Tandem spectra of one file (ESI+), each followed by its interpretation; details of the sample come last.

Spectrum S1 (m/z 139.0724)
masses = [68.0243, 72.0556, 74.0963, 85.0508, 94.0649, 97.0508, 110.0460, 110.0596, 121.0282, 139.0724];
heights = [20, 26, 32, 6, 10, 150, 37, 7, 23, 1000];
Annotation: Composition C4H7N6+; not identified further. May be an in-source fragment. Retention time: 0.3 min.

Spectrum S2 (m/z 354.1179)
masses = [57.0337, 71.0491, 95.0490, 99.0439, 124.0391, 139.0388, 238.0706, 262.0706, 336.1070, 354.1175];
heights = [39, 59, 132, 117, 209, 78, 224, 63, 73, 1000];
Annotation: Ion formula probably C16H20NO8+. Retention time: 0.3 min.
Peak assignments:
  57.0337 C3H5O+
  71.0491 C4H7O+
  95.0490 C6H7O+
  99.0439 C5H7O2+
  124.0391 C6H6NO2+
  139.0388 C7H7O3+
  238.0706 C11H12NO5+
  262.0706 C13H12NO5+ loss of C3H8O3
  336.1070 C16H18NO7+ loss of H2O
  354.1175 C16H20NO8+ precursor

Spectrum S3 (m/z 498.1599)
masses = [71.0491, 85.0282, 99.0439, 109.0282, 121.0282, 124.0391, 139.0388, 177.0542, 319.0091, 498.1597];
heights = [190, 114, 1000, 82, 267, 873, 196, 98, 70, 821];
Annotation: Ion formula probably C22H28NO12+. Retention time: 0.3 min.
Peak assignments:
  71.0491 C4H7O+
  85.0282 C4H5O2+
  99.0439 C5H7O2+
  109.0282 C6H5O2+
  121.0282 C7H5O2+
  124.0391 C6H6NO2+
  139.0388 C7H7O3+
  177.0542 C10H9O3+
  498.1597 C22H28NO12+ precursor

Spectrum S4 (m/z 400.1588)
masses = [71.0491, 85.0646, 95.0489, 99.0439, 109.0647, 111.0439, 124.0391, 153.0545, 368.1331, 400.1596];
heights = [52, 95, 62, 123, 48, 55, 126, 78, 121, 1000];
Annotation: Ion formula probably C18H26NO9+. Retention time: 0.5 min.
Peak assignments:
  71.0491 C4H7O+
  85.0646 C5H9O+
  95.0489 C6H7O+
  99.0439 C5H7O2+
  109.0647 C7H9O+
  111.0439 C6H7O2+
  124.0391 C6H6NO2+
  153.0545 C8H9O3+
  368.1331 C17H22NO8+ loss of CH4O
  400.1596 C18H26NO9+ precursor

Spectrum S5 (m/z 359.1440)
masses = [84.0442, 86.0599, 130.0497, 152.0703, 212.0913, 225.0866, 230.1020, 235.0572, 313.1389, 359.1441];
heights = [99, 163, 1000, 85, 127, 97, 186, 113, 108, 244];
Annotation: Ion formula probably C15H23N2O8+. Class: Carboxylic acids and derivatives. Retention time: 0.5 min.
Peak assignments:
  84.0442 C4H6NO+
  86.0599 C4H8NO+
  130.0497 C5H8NO3+
  152.0703 C8H10NO2+
  212.0913 C10H14NO4+
  225.0866 C10H13N2O4+
  230.1020 C10H16NO5+
  313.1389 C14H21N2O6+ loss of CH2O2
  359.1441 C15H23N2O8+ precursor

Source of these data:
Sample origin: Alternaria
Instrument: Q Exactive
Preparation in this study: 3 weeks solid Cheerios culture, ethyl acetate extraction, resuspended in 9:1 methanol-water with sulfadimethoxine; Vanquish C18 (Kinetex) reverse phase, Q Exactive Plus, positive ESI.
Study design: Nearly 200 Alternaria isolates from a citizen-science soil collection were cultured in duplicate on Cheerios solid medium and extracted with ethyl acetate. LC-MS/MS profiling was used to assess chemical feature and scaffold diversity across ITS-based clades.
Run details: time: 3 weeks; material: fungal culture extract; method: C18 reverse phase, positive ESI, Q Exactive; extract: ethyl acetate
Title: Chemical and Genetic Fungal Diversity
